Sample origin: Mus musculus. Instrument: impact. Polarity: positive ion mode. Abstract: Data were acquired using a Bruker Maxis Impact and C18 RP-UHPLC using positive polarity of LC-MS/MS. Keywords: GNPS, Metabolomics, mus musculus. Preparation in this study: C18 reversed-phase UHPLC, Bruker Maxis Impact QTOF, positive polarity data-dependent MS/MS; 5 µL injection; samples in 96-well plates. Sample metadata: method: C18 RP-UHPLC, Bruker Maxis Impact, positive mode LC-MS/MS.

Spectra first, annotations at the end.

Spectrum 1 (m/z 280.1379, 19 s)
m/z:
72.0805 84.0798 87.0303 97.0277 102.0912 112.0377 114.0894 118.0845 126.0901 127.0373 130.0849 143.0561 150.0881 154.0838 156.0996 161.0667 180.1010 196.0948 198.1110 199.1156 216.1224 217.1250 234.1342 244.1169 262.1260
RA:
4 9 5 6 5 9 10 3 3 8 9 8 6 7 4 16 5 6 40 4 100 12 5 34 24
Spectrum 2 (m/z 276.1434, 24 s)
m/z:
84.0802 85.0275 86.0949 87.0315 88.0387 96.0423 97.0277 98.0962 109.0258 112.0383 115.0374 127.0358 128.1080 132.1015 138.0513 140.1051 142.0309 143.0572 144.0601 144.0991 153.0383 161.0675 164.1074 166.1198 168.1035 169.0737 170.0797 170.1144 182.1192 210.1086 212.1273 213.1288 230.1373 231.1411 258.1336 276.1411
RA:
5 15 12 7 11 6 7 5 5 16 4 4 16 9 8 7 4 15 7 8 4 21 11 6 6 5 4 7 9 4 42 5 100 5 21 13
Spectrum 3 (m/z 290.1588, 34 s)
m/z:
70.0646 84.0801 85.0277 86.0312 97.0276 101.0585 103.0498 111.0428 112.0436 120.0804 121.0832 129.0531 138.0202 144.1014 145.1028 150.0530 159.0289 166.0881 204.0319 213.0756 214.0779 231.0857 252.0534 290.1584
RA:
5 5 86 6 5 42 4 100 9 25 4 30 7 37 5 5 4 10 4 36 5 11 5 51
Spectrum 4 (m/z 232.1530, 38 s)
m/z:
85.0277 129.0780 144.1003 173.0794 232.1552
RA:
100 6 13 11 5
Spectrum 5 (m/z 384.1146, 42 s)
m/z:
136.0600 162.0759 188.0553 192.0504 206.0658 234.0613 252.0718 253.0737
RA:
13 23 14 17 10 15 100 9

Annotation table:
1 (280.1379): Level 3: related to the [M+H]+ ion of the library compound, CC(C)(C)C(N)C(=O)OCC(=O)C(O)C(O)C(O)CO, with -CH2 (-14.0157 Da). (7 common, 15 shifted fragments) So [M+H]+ of C11H21NO7. Treat the relationship as a lead only.
Peaks:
- 72.0805 = C4H10N+
- 84.0798 = C5H10N+ (loss of C6H12O7)
- 97.0277 = C5H5O2+ (loss of C6H17NO5)
- 102.0912 = C5H12NO+ (loss of C6H10O6)
- 114.0894 = C6H12NO+ (loss of C5H10O6)
- 118.0845 = C5H12NO2+ (loss of C6H10O5)
- 130.0849 = C6H12NO2+ (loss of C5H10O5)
- 156.0996 = C8H14NO2+ (loss of C3H8O5)
- 196.0948 = C10H14NO3+ (loss of CH8O4)
- 198.1110 = C10H16NO3+ (loss of CH6O4)
- 216.1224 = C10H18NO4+ (loss of CH2O2 + H2O)
- 244.1169 = C11H18NO5+ (loss of 2 H2O)
- 262.1260 = C11H20NO6+ (loss of H2O)
2 (276.1434): Composition C12H22NO6+; not identified further. Class: Carboxylic acids and derivatives.
Peaks:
- 84.0802 = C5H10N+ (loss of C7H12O6)
- 85.0275 = C4H5O2+ (loss of C8H17NO4)
- 86.0949 = C5H12N+ (loss of C7H10O6)
- 88.0387 = C3H6NO2+ (loss of C9H16O4)
- 97.0277 = C5H5O2+ (loss of C7H17NO4)
- 98.0962 = C6H12N+ (loss of C6H10O6)
- 112.0383 = C5H6NO2+ (loss of C7H16O4)
- 115.0374 = C5H7O3+ (loss of C7H15NO3)
- 132.1015 = C6H14NO2+ (loss of C6H8O4)
- 140.1051 = C8H14NO+ (loss of C4H8O5)
- 170.0797 = C8H12NO3+ (loss of C4H10O3)
- 212.1273 = C11H18NO3+ (loss of CH2O2 + H2O)
- 230.1373 = C11H20NO4+ (loss of CH2O2)
- 258.1336 = C12H20NO5+ (loss of H2O)
- 276.1411 = precursor
3 (290.1588): [M+H]+ of CAR 6:1;O2, C13H23NO6 (rule-based lipid annotation). The places of the oxygens and of any double bond are not determined.
Peaks:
- 70.0646 = C4H8N+
- 84.0801 = C5H10N+
- 85.0277 = C4H5O2+
- 97.0276 = C5H5O2+ (loss of C8H19NO4)
- 101.0585 = C5H9O2+ (loss of C8H15NO4)
- 111.0428 = C6H7O2+ (loss of C7H17NO4)
- 120.0804 = C8H10N+ (loss of C5H14O6)
- 129.0531 = C6H9O3+ (loss of C7H15NO3)
- 144.1014 = C7H14NO2+ (loss of C6H10O4)
- 150.0530 = C8H8NO2+ (loss of C5H16O4)
- 213.0756 = C10H13O5+ (loss of C3H11NO)
- 231.0857 = C10H15O6+ (loss of C3H9N)
- 290.1584 = precursor
4 (232.1530): Composition C11H22NO4+; not identified further. Class: Fatty Acyls.
Peaks:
- 85.0277 = C4H5O2+ (loss of C7H17NO2)
- 144.1003 = C7H14NO2+ (loss of C4H8O2)
- 173.0794 = C8H13O4+ (loss of C3H9N)
- 232.1552 = precursor
5 (384.1146): Putatively S-N6-succinyladenosine (C14H17N5O8, [M+H]+): O=C(O)CC(Nc1ncnc2c1ncn2C1OC(CO)C(O)C1O)C(=O)O. Class: Nucleosides, nucleotides, and analogues / Purine nucleosides.
Peaks:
- 192.0504 = C7H6N5O2+ (loss of C7H12O6)
- 234.0613 = C9H8N5O3+ (loss of C5H10O5)
- 252.0718 = C9H10N5O4+ (loss of C5H8O4)
